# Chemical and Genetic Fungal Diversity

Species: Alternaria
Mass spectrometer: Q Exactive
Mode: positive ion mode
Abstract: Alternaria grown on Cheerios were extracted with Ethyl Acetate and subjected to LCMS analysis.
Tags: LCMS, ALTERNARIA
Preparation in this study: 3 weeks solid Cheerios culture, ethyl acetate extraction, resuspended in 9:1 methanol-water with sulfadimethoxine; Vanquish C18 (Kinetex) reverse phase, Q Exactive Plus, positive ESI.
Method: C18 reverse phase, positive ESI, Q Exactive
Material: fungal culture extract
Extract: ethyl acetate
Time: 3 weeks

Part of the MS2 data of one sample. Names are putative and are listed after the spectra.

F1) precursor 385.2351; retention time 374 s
strong (>30%): 385.2343 [precursor]
medium (5-30%): 177.0523 [C8H10NaO3+] 367.2632 231.1722 [C14H24NaO+ (loss of C8H10O3)] 95.0856 [C7H11+]
weak (<5%): 135.1169 [C10H15+] 339.2681 81.0700 [C6H9+] 107.0856 [C8H11+] 321.2572 368.2632 109.1013 [C8H13+] 121.1013 93.0700 [C7H9+] 349.2525 119.0856 [C9H11+] 147.1171 [C11H15+] 133.1013 [C10H13+] 173.1326 [C13H17+] 159.1168 [C12H15+] 185.1327 [C14H17+] 145.1013 [C11H13+] 149.1326 [C11H17+] 105.0700 [C8H9+] 161.1325 [C12H17+] 213.1633 [C16H21+ (loss of C6H13NaO4)] 214.1078 187.1485 [C14H19+ (loss of C8H15NaO4)] 313.2161 [C21H29O2+ (loss of CH5NaO2)] 231.1389 [C15H19O2+ (loss of C7H15NaO2)] 199.1483 [C15H19+ (loss of C7H15NaO4)] 123.1170 [C9H15+] 201.1642 [C15H21+ (loss of C7H13NaO4)] 178.0558 157.1013 [C12H13+] 69.0701 [C5H9+]
F2) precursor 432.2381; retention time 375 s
strong (>30%): 432.2384 [precursor] 295.1694 [C20H23O2+ (loss of C4H11NO4)] 414.2283 [C24H32NO5+ (loss of H2O)] 102.0551 [C4H8NO2+] 277.1589 287.2009 [C19H27O2+ (loss of C5H7NO4)] 271.2061 [C19H27O+ (loss of C5H7NO5)] 313.1801 [C20H25O3+ (loss of C4H9NO3)]
medium (5-30%): 120.0657 [C4H10NO3+] 413.2909 267.1747 [C19H23O+ (loss of C5H11NO5)] 386.2331 [C23H32NO4+ (loss of CH2O2)] 214.1076 [C10H16NO4+] 74.0601 [C3H8NO+] 105.0700 [C8H9+] 396.2175 [C24H30NO4+ (loss of 2 H2O)] 253.1955 [C19H25+ (loss of C5H9NO6)] 215.1109 227.1795 [C17H23+] 119.0857 [C9H11+] 107.0856 [C8H11+] 56.0499 [C3H6N+] 161.1326 [C12H17+] 249.1640 [C19H21+ (loss of C5H13NO6)] 81.0700 [C6H9+] 95.0492 [C6H7O+] 157.1015 [C12H13+] 239.1795 [C18H23+ (loss of C6H11NO6)] 211.1120 [C15H15O+] 159.1169 [C12H15+] 269.1901 [C19H25O+ (loss of C5H9NO5)] 224.0920 [C11H14NO4+] 147.1171 [C11H15+] 95.0857 [C7H11+] 415.2326 121.1012
F3) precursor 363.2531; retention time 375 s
strong (>30%): 109.1013 [C8H13+] 345.2425 [C22H33O3+ (loss of H2O)] 123.0442 [C7H7O2+] 95.0492 [C6H7O+] 155.0704 [C8H11O3+] 191.1797 [C14H23+ (loss of C8H12O4)] 295.2057 [C21H27O+ (loss of CH8O3)] 327.2317 [C22H31O2+ (loss of 2 H2O)] 189.1640 [C14H21+ (loss of C8H14O4)] 313.2165 [C21H29O2+ (loss of CH6O2)] 95.0856 [C7H11+]
medium (5-30%): 135.1169 [C10H15+] 121.1013 363.2554 [precursor] 125.0598 [C7H9O2+] 107.0856 [C8H11+] 81.0700 [C6H9+] 69.0701 [C5H9+] 263.1641 [C16H23O3+ (loss of C6H12O)] 235.1319 277.1770 147.1171 [C11H15+] 119.0858 [C9H11+] 346.2460 93.0699 [C7H9+] 67.0544 [C5H7+] 133.1015 [C10H13+] 149.1326 [C11H17+] 185.1327 [C14H17+ (loss of C8H18O4)] 231.1379 [C15H19O2+ (loss of C7H16O2)] 213.1275 203.1070 [C13H15O2+ (loss of C9H20O2)] 203.1797 [C15H23+ (loss of C7H12O4)] 123.1170 [C9H15+] 203.1437 [C14H19O+ (loss of C8H16O3)] 145.1014 [C11H13+]
F4) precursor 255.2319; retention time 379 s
strong (>30%): 69.0700 [C5H9+ (loss of C11H22O2)] 57.0702 [C4H9+ (loss of C12H22O2)] 83.0856 [C6H11+ (loss of C10H20O2)] 219.2107 [C16H27+ (loss of 2 H2O)] 81.0700 [C6H9+ (loss of C10H22O2)] 95.0855 [C7H11+ (loss of C9H20O2)] 71.0856 [C5H11+ (loss of C11H20O2)] 135.1169 [C10H15+ (loss of C6H16O2)] 149.1326 97.1013 [C7H13+ (loss of C9H18O2)] 109.1013 [C8H13+ (loss of C8H18O2)] 121.1013 97.0649 [C6H9O+ (loss of C10H22O)] 107.0856 [C8H11+ (loss of C8H20O2)] 237.2214 [C16H29O+ (loss of H2O)] 93.0700 [C7H9+ (loss of C9H22O2)] 163.1481 172.0969 139.1117 [C9H15O+ (loss of C7H16O)] 85.1012 [C6H13+ (loss of C10H18O2)] 55.0545 [C4H7+] 125.0961 [C8H13O+ (loss of C8H18O)] 214.1083
medium (5-30%): 111.1169 [C8H15+ (loss of C8H16O2)] 111.0806 [C7H11O+ (loss of C9H20O)] 167.1433 [C11H19O+ (loss of C5H12O)] 123.1169 [C9H15+ (loss of C7H16O2)] 67.0545 [C5H7+ (loss of C11H24O2)] 214.0475 153.1275 [C10H17O+ (loss of C6H14O)] 137.1327 [C10H17+ (loss of C6H14O2)] 195.1379 237.1459 197.1327 159.1180 85.0648 [C5H9O+ (loss of C11H22O)]
F5) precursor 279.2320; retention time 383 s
strong (>30%): 95.0856 [C7H11+ (loss of C11H20O2)] 81.0699 [C6H9+ (loss of C12H22O2)] 67.0544 [C5H7+] 279.2318 [precursor] 109.1012 [C8H13+ (loss of C10H18O2)]
medium (5-30%): 123.1169 [C9H15+ (loss of C9H16O2)] 137.1326 [C10H17+ (loss of C8H14O2)] 135.1169 [C10H15+ (loss of C8H16O2)] 224.1282 121.1013 173.1325 69.0700 [C5H9+] 93.0699 [C7H9+ (loss of C11H22O2)] 107.0855 [C8H11+ (loss of C10H20O2)] 195.1380 [C12H19O2+ (loss of C6H12)] 151.1482 [C11H19+ (loss of C7H12O2)] 209.1537 [C13H21O2+ (loss of C5H10)] 83.0855 [C6H11+ (loss of C12H20O2)] 149.1326 [C11H17+ (loss of C7H14O2)] 159.1169 177.1274 [C12H17O+ (loss of C6H14O)] 131.0858 [C10H11+ (loss of C8H20O2)] 261.2215 [C18H29O+ (loss of H2O)] 133.1012 [C10H13+ (loss of C8H18O2)] 97.1012 [C7H13+ (loss of C11H18O2)] 79.0543 [C6H7+]
weak (<5%): 243.2109 [C18H27+ (loss of 2 H2O)] 119.0856 [C9H11+ (loss of C9H20O2)] 55.0546 [C4H7+] 163.1118 [C11H15O+ (loss of C7H16O)] 219.0656 147.1169 [C11H15+ (loss of C7H16O2)] 96.0890 181.1224 [C11H17O2+ (loss of C7H14)] 82.0733 145.1010 [C11H13+ (loss of C7H18O2)]
F6) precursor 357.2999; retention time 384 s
strong (>30%): 265.2527 [C18H33O+ (loss of C3H8O3)] 121.1012 339.2894 [C21H39O3+ (loss of H2O)] 247.2421 [C18H31+ (loss of C3H10O4)] 135.1169 [C10H15+] 95.0856 [C7H11+] 81.0700 [C6H9+] 83.0856 [C6H11+] 69.0700 [C5H9+] 109.1012 [C8H13+] 97.1013 [C7H13+] 67.0544 [C5H7+] 149.1326 [C11H17+] 57.0702 [C4H9+] 107.0856 [C8H11+]
medium (5-30%): 93.0699 [C7H9+] 71.0857 [C5H11+] 97.0649 [C6H9O+] 55.0546 [C4H7+] 111.1169 [C8H15+] 123.1169 [C9H15+] 163.1481 [C12H19+ (loss of C9H22O4)] 85.1012 [C6H13+] 79.0543 [C6H7+] 340.2928 111.0805 [C7H11O+] 151.1483 [C11H19+] 165.1642 [C12H21+ (loss of C9H20O4)] 357.2995 [precursor] 266.2562 57.0338 [C3H5O+] 177.1638 [C13H21+ (loss of C8H20O4)] 137.1325 [C10H17+] 139.1119 [C9H15O+] 248.2457 103.0389
F7) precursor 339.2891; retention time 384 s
strong (>30%): 339.2896 [precursor] 69.0700 [C5H9+] 95.0856 [C7H11+] 81.0699 [C6H9+]
medium (5-30%): 83.0855 [C6H11+] 97.1012 [C7H13+] 67.0544 [C5H7+] 109.1013 [C8H13+] 121.1012 55.0546 [C4H7+] 135.1169 [C10H15+] 57.0702 [C4H9+] 57.0338 [C3H5O+] 265.2526 [C18H33O+ (loss of C3H6O2)] 241.9696 93.0699 [C7H9+] 107.0856 [C8H11+] 71.0856 [C5H11+] 111.1168 [C8H15+] 149.1326 [C11H17+ (loss of C10H22O3)] 123.1168 [C9H15+] 240.9668 247.2420 [C18H31+ (loss of C3H8O3)] 85.1012 [C6H13+] 79.0543 [C6H7+] 97.0649 [C6H9O+]
weak (<5%): 111.0805 [C7H11O+] 163.1481 [C12H19+ (loss of C9H20O3)] 125.0961 [C8H13O+] 321.2429 139.1118 [C9H15O+] 227.9539 226.9514 71.0492 [C4H7O+] 151.1482 [C11H19+ (loss of C10H20O3)] 137.1325 [C10H17+]
F8) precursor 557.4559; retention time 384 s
strong (>30%): 557.4559 [precursor]
medium (5-30%): 81.0700 [C6H9+] 95.0856 [C7H11+] 69.0700 [C5H9+] 67.0544 [C5H7+] 516.3037 119.0856 [C9H11+] 105.0700 [C8H9+] 109.1013 [C8H13+] 83.0856 [C6H11+] 175.1482 [C13H19+] 93.0699 [C7H9+] 133.1011 [C10H13+] 161.1324 [C12H17+] 145.1013 [C11H13+] 131.0857 [C10H11+] 97.1012 [C7H13+] 147.1167 [C11H15+]
weak (<5%): 121.1013 55.0546 [C4H7+] 107.0855 [C8H11+] 189.1640 [C14H21+] 539.4458 [C36H59O3+ (loss of H2O)] 123.1168 [C9H15+] 521.4348 [C36H57O2+ (loss of 2 H2O)] 135.1169 [C10H15+] 159.1169 [C12H15+] 375.3258 [C25H43O2+ (loss of C11H18O2)] 201.1644 [C15H21+] 317.2478 [C21H33O2+] 173.1326 [C13H17+] 149.1328 [C11H17+] 279.2332 137.1326 [C10H17+] 412.2930 303.2325 [C20H31O2+]
F9) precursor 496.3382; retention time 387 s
strong (>30%): 184.0734 [C5H15NO4P+] 104.1070 [C5H14NO+] 198.1126 [C10H16NO3+]
medium (5-30%): 496.3409 [precursor] 86.0964 [C5H12N+] 478.3294 [C24H49NO6P+ (loss of H2O)] 371.2191 [C16H36O7P+ (loss of C8H15N)]
weak (<5%): 124.9999 [C2H6O4P+] 60.0810 185.0770 313.2742 153.0911
F10) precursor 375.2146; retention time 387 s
strong (>30%): 375.2136 [precursor] 315.1930 [C18H28NaO3+ (loss of C2H4O2)]
medium (5-30%): 316.1962 335.1894 137.0598 [C8H9O2+] 81.0699 [C6H9+]
weak (<5%): 317.1779 109.0648 [C7H9O+] 69.0700 [C5H9+] 109.1013 [C8H13+] 95.0856 67.0544 187.1486 119.0855 107.0856 93.0699 95.0493 105.0701 83.0854 157.1015 358.2054 123.1163 147.1166 133.1012 145.1014 159.1173
F11) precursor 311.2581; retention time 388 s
strong (>30%): 81.0699 [C6H9+] 121.1012 95.0856 [C7H11+] 107.0856 [C8H11+] 261.2214 [C18H29O+ (loss of CH6O2)] 149.0962 [C10H13O+ (loss of C9H22O2)] 93.0699 [C7H9+] 67.0544 [C5H7+] 109.1012 [C8H13+] 135.1169 [C10H15+ (loss of C9H20O3)] 243.2108 [C18H27+ (loss of CH8O3)] 219.2108 [C16H27+ (loss of C3H8O3)] 69.0700 [C5H9+] 163.1118 [C11H15O+ (loss of C8H20O2)] 293.2115 145.1012 [C11H13+ (loss of C8H22O3)] 131.0856 [C10H11+ (loss of C9H24O3)] 135.0805 [C9H11O+ (loss of C10H24O2)] 123.1168 [C9H15+ (loss of C10H20O3)] 159.1168 [C12H15+ (loss of C7H20O3)] 149.1325 [C11H17+ (loss of C8H18O3)] 83.0856 [C6H11+]
medium (5-30%): 79.0542 [C6H7+] 293.2477 [C19H33O2+ (loss of H2O)] 147.1168 [C11H15+ (loss of C8H20O3)] 161.1326 [C12H17+ (loss of C7H18O3)] 119.0856 [C9H11+ (loss of C10H24O3)] 177.1637 [C13H21+ (loss of C6H14O3)] 133.1013 [C10H13+ (loss of C9H22O3)] 105.0699 [C8H9+] 173.1325 97.1012 [C7H13+] 55.0546 [C4H7+] 187.1483 85.0648 [C5H9O+] 137.1326 [C10H17+ (loss of C9H18O3)]
F12) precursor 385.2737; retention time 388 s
strong (>30%): 367.2627 [C25H35O2+ (loss of H2O)] 344.3157 149.1325 [C11H17+] 60.0447 88.0757 385.2746 [precursor] 300.2895 107.0855 [C8H11+] 95.0855 [C7H11+] 339.2679 [C24H35O+ (loss of CH2O2)] 282.2789 135.1168 [C10H15+] 81.0699 [C6H9+]
medium (5-30%): 214.1075 368.2618 321.2570 [C24H33+ (loss of CH2O2 + H2O)] 121.1012 93.0699 [C7H9+] 349.2524 [C25H33O+ (loss of 2 H2O)] 173.1325 [C13H17+] 109.1011 [C8H13+] 147.1169 [C11H15+] 187.1482 [C14H19+ (loss of C11H18O3)] 119.0855 [C9H11+] 133.1012 [C10H13+] 105.0699 [C8H9+] 123.1168 [C9H15+] 170.1176 159.1167 [C12H15+] 145.1012 [C11H13+] 175.1481 [C13H19+] 185.1325 [C14H17+] 69.0700 [C5H9+] 83.0491 [C5H7O+] 199.1483 [C15H19+ (loss of C10H18O3)] 177.0522
F13) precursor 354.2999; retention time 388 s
strong (>30%): 276.2686 [C19H34N+ (loss of C2H6O3)] 71.0856 [C5H11+] 81.0699 [C6H9+] 95.0855 [C7H11+] 69.0700 [C5H9+] 99.0805 [C6H11O+]
medium (5-30%): 83.0855 [C6H11+] 97.1012 [C7H13+] 147.1168 [C11H15+] 96.0808 [C6H10N+] 336.2895 [C21H38NO2+ (loss of H2O)] 108.0809 [C7H10N+] 94.0652 [C6H8N+] 294.2784 [C19H36NO+ (loss of C2H4O2)] 200.1282 [C10H18NO3+ (loss of C11H22)] 67.0544 [C5H7+] 109.1012 [C8H13+] 182.1179 [C10H16NO2+ (loss of C11H24O)] 107.0856 [C8H11+] 79.0543 [C6H7+] 57.0702 [C4H9+] 121.1012 93.0699 [C7H9+] 133.1012 [C10H13+] 312.2531 [C18H34NO3+ (loss of C3H6)] 105.0700 [C8H9+] 119.0855 [C9H11+] 86.0600 [C4H8NO+] 135.1169 [C10H15+] 91.0543 [C7H7+] 111.1168 [C8H15+] 55.0545 [C4H7+] 242.1389 277.2724 279.2320 [C18H31O2+ (loss of C3H9NO)] 123.1168 [C9H15+]
F14) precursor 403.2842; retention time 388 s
strong (>30%): 311.2732 [C23H35+ (loss of C2H4O4)]
medium (5-30%): 329.2838 [C23H37O+ (loss of C2H2O3)] 149.1325 [C11H17+] 81.0699 [C6H9+] 201.1638 [C15H21+] 107.0855 [C8H11+] 95.0856 [C7H11+] 135.1168 [C10H15+] 163.1481 [C12H19+] 121.1012 312.2768 109.1012 [C8H13+] 161.1326 [C12H17+] 147.1169 [C11H15+] 175.1482 [C13H19+] 257.2265 [C19H29+ (loss of C6H10O4)] 359.2946 [C24H39O2+ (loss of CO2)] 123.1168 [C9H15+] 187.1482 [C14H19+] 189.1638 [C14H21+] 93.0699 [C7H9+] 159.1167 [C12H15+] 203.1806 [C15H23+] 119.0856 [C9H11+] 173.1326 [C13H17+] 133.1013 [C10H13+] 105.0699 [C8H9+] 255.2103 [C19H27+ (loss of C6H12O4)] 213.1638 [C16H21+ (loss of C9H18O4)] 215.1792 [C16H23+ (loss of C9H16O4)] 69.0700 [C5H9+] 227.1793 [C17H23+ (loss of C8H16O4)] 145.1013 [C11H13+] 199.1480 [C15H19+] 241.1952 [C18H25+ (loss of C7H14O4)] 137.1325 [C10H17+]
F15) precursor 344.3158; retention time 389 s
strong (>30%): 60.0446 [C2H6NO+] 88.0757 [C4H10NO+] 344.3157 [precursor] 300.2895 [C18H38NO2+ (loss of C2H4O)] 282.2791 [C18H36NO+ (loss of C2H6O2)]
medium (5-30%): 301.2931 270.2792 [C17H36NO+ (loss of C3H6O2)] 283.2825
weak (<5%): 326.3051 [C20H40NO2+ (loss of H2O)] 264.2685 [C18H34N+ (loss of C2H8O3)] 252.2686 [C17H34N+ (loss of C3H8O3)] 95.0856 [C7H11+] 83.0855 [C6H11+] 109.1012 81.0699 56.0498 97.1012 69.0700 57.0702 67.0544 308.2945 254.2840 89.0789
F16) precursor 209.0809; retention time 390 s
strong (>30%): 151.0390 [C8H7O3+ (loss of C3H6O)] 154.0499 167.0703 [C9H11O3+ (loss of C2H2O)]
medium (5-30%): 209.0804 [precursor] 84.9597 191.0703 [C11H11O3+ (loss of H2O)] 149.0598 [C9H9O2+ (loss of C2H4O2)] 168.0642 112.0393 81.0700 [C6H9+ (loss of C5H4O4)] 120.0809 143.9968 85.0284 [C4H5O2+ (loss of C7H8O2)] 95.0855 [C7H11+ (loss of C4H2O4)] 169.0494 [C8H9O4+ (loss of C3H4)] 125.0597 [C7H9O2+ (loss of C4H4O2)] 168.1016 108.0445 67.0544 [C5H7+ (loss of C6H6O4)] 125.9863 182.0814
weak (<5%): 102.9703 107.0856 [C8H11+ (loss of C3H2O4)] 167.0132 152.0425 101.0598 [C5H9O2+ (loss of C6H4O2)] 135.0805 131.0853 93.0699 149.0962 180.1023 150.0543 149.1325 121.1011 163.1117 166.0865
F17) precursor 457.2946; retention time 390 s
strong (>30%): 69.0700 [C5H9+] 457.2939 [precursor] 81.0699 [C6H9+] 439.2843 [C28H39O4+ (loss of H2O)] 119.0857 [C9H11+] 95.0856 [C7H11+] 83.0855 [C6H11+] 107.0855 [C8H11+] 127.0754 [C7H11O2+] 203.1799 [C15H23+] 109.0649 [C7H9O+] 189.0912 [C12H13O2+] 109.1012 [C8H13+] 71.0492 [C4H7O+] 121.1011
medium (5-30%): 421.2742 [C28H37O3+ (loss of 2 H2O)] 133.1013 [C10H13+] 123.1168 [C9H15+] 147.1168 [C11H15+] 97.0649 [C6H9O+] 161.1324 [C12H17+] 93.0700 [C7H9+] 57.0702 [C4H9+] 161.0964 [C11H13O+] 210.0380 135.1170 [C10H15+] 71.0856 [C5H11+] 207.1012 [C12H15O3+] 125.1326 [C9H17+] 105.0701 [C8H9+] 173.0963 [C12H13O+] 145.1014 [C11H13+] 271.2057 [C19H27O+ (loss of C9H14O4)] 438.2189 397.2719 159.1164 [C12H15+]
F18) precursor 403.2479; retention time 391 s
strong (>30%): 109.1012 [C8H13+] 95.0492 [C6H7O+] 123.0441 [C7H7O2+] 343.2267 [C22H31O3+ (loss of C2H4O2)] 155.0703 [C8H11O3+] 189.1638 [C14H21+] 235.1324 [C14H19O3+ (loss of C10H16O2)] 147.1169 [C11H15+] 133.1012 [C10H13+]
medium (5-30%): 81.0699 [C6H9+] 145.1013 [C11H13+] 187.1481 [C14H19+] 107.0856 [C8H11+] 311.2731 119.0856 [C9H11+] 95.0855 [C7H11+] 293.1900 [C21H25O+ (loss of C3H10O4)] 105.0699 [C8H9+] 311.2007 [C21H27O2+ (loss of C3H8O3)] 67.0544 [C5H7+] 287.1644 [C18H23O3+ (loss of C6H12O2)] 203.1068 [C13H15O2+] 201.1639 [C15H21+] 175.1119 [C12H15O+] 159.1169 [C12H15+] 325.2159 [C22H29O2+ (loss of C2H6O3)] 183.1167 [C14H15+] 255.1379 [C17H19O2+ (loss of C7H16O3)] 185.0962 [C13H13O+] 125.0597 [C7H9O2+] 157.1012 [C12H13+] 93.0699 [C7H9+] 227.1432 [C16H19O+ (loss of C8H16O4)] 121.1012 161.1325 [C12H17+] 237.1273

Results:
F1 (385.2351): C22H34NaO4+; most likely C22H34O4 as [M+Na]+. No structure assigned.
F2 (432.2381): Composition C24H34NO6+; not identified further.
F3 (363.2531): Composition C22H35O4+; not identified further. Likely class: Prenol lipids. (p = 1.00)
F4 (255.2319): Composition C16H31O2+; not identified further. Likely class: Fatty Acyls.
F5 (279.2320): Composition C18H31O2+; not identified further. Likely class: Fatty Acyls. (p = 1.00)
F6 (357.2999): MG 18:1, C21H40O4, [M+H]+ (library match). The chain is known only by its carbons and double bonds.
F7 (339.2891): Composition C21H39O3+; not identified further. Likely class: Glycerolipids. (p = 1.00)
F8 (557.4559): Composition C36H61O4+; not identified further. Likely class: Fatty Acyls.
F9 (496.3382): lysophosphatidylcholine; LPC 16:0; C24H50NO7P; [M+H]+. Branching and the place of the chain on the backbone are not determined.
F10 (375.2146): C20H32NaO5+; most likely C20H32O5 as [M+Na]+. No structure assigned.
Possible structures for C20H32O5 [M+Na]+ (probability): CC(=O)OC1C(O)C2C(C)(C)CCCC2(C)C2C(=O)CC(C)OC12C, p=0.10; 4-O-acetyl hygrophorone C12, CCCCCCCCCCCCC(=O)C1(O)C(=O)C=CC1OC(C)=O, p=0.05; not listed, p=0.85
F11 (311.2581): Composition C19H35O3+; not identified further.
F12 (385.2737): Composition C25H37O3+; not identified further. (p = 0.99)
F13 (354.2999): C21H40NO3+; most likely C21H39NO3 as [M+H]+. No structure assigned.
F14 (403.2842): Composition C25H39O4+; not identified further. Likely class: Steroids and steroid derivatives.
F15 (344.3158): Composition C20H42NO3+; not identified further. (p = 0.98)
F16 (209.0809): C11H13O4+; most likely C11H12O4 as [M+H]+. No structure assigned. (p = 0.95).
Possible structures for C11H12O4 [M+H]+ (probability): Cc1cc(O)cc2c1C(=O)CC(C)(O)O2 (in silico), p=0.06; 1-(2,4-dihydroxy-6-methylphenyl)butane-1,3-dione, CC(=O)CC(=O)c1c(C)cc(O)cc1O, p=0.05; 2,5-dihydroxy-2,8-dimethyl-3H-chromen-4-one, Cc1ccc(O)c2c1OC(C)(O)CC2=O, p=0.04; not listed, p=0.85
F17 (457.2946): Composition C28H41O5+; not identified further. (p = 0.99)
F18 (403.2479): C24H35O5+; most likely C24H34O5 as [M+H]+. No structure assigned. Likely class: Prenol lipids. (p = 0.80)
